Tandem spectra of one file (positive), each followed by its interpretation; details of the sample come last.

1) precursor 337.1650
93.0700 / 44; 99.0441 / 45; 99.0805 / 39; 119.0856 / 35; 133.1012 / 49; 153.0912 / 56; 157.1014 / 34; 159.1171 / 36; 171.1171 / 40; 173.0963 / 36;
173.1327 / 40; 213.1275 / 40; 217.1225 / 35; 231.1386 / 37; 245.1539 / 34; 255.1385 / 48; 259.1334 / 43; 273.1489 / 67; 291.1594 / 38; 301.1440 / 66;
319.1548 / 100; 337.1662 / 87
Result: Ion formula C18H25O6+; adduct and structure open. Retention time: 5.7 min.
Fragment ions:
- 93.0700 C7H9+
- 99.0441 C5H7O2+
- 99.0805 C6H11O+
- 119.0856 C9H11+
- 153.0912 C9H13O2+ (C9H12O4 lost)
- 157.1014 C12H13+ (C6H12O6 lost)
- 159.1171 C12H15+ (C6H10O6 lost)
- 171.1171 C13H15+ (C5H10O6 lost)
- 173.0963 C12H13O+ (C6H12O5 lost)
- 173.1327 C13H17+ (C5H8O6 lost)
- 213.1275 C15H17O+ (C3H8O5 lost)
- 217.1225 C14H17O2+ (C4H8O4 lost)
- 231.1386 C15H19O2+ (C3H6O4 lost)
- 245.1539 C16H21O2+ (C2H4O4 lost)
- 255.1385 C17H19O2+ (CH6O4 lost)
- 259.1334 C16H19O3+ (C2H6O3 lost)
- 273.1489 C17H21O3+ (CH2O2 + H2O lost)
- 291.1594 C17H23O4+ (CH2O2 lost)
- 301.1440 C18H21O4+ (2 H2O lost)
- 319.1548 C18H23O5+ (H2O lost)
- 337.1662 C18H25O6+ precursor

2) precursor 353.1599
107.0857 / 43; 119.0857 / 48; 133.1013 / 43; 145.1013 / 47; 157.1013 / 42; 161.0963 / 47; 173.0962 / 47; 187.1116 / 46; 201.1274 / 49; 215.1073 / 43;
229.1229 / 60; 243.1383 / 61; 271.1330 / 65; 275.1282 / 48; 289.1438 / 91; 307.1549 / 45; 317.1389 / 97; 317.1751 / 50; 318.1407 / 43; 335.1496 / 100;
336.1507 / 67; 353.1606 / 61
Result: Ion formula C18H25O7+; adduct and structure open. Retention time: 5.7 min.
Fragment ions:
- 107.0857 C8H11+
- 119.0857 C9H11+
- 157.1013 C12H13+ (C6H12O7 lost)
- 161.0963 C11H13O+ (C7H12O6 lost)
- 173.0962 C12H13O+ (C6H12O6 lost)
- 187.1116 C13H15O+ (C5H10O6 lost)
- 201.1274 C14H17O+ (C4H8O6 lost)
- 215.1073 C14H15O2+ (C4H10O5 lost)
- 229.1229 C15H17O2+ (C3H8O5 lost)
- 243.1383 C16H19O2+ (C2H6O5 lost)
- 271.1330 C17H19O3+ (CH6O4 lost)
- 275.1282 C16H19O4+ (C2H6O3 lost)
- 289.1438 C17H21O4+ (CH2O2 + H2O lost)
- 307.1549 C17H23O5+ (CH2O2 lost)
- 317.1389 C18H21O5+ (2 H2O lost)
- 335.1496 C18H23O6+ (H2O lost)
- 353.1606 C18H25O7+ precursor

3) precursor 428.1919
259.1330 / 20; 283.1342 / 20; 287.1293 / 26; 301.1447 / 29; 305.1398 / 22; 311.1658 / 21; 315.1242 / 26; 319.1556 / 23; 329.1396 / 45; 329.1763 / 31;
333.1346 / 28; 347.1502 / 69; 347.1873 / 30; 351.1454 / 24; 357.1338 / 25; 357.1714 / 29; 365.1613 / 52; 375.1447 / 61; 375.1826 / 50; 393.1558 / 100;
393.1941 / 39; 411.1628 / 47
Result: Ion C20H30NO9+, likely [M+NH4]+ of C20H26O9; structure open. Retention time: 5.7 min.
Fragment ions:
- 259.1330 C16H19O3+ (C4H11NO6 lost)
- 301.1447 C18H21O4+ (C2H9NO5 lost)
- 329.1396 C19H21O5+ (CH9NO4 lost)
- 333.1346 C18H21O6+ (C2H9NO3 lost)
- 347.1502 C19H23O6+ (CH7NO3 lost)
- 357.1338 C20H21O6+ (H9NO3 lost)
- 375.1447 C20H23O7+ (2 H2O + NH3 lost)
- 393.1558 C20H25O8+ (H2O + NH3 lost)

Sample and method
Source given for the study: environmental samples
Mass spectrometer: Q Exactive
Study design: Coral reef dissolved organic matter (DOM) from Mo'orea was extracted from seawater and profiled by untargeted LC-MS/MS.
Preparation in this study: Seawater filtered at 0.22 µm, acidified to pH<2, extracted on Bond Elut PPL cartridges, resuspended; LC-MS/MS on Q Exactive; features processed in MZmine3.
Setting: coral reef, Mo'orea
Material: seawater DOM (PPL extract)
Method: Q Exactive LC-MS/MS, PPL extract
Dataset: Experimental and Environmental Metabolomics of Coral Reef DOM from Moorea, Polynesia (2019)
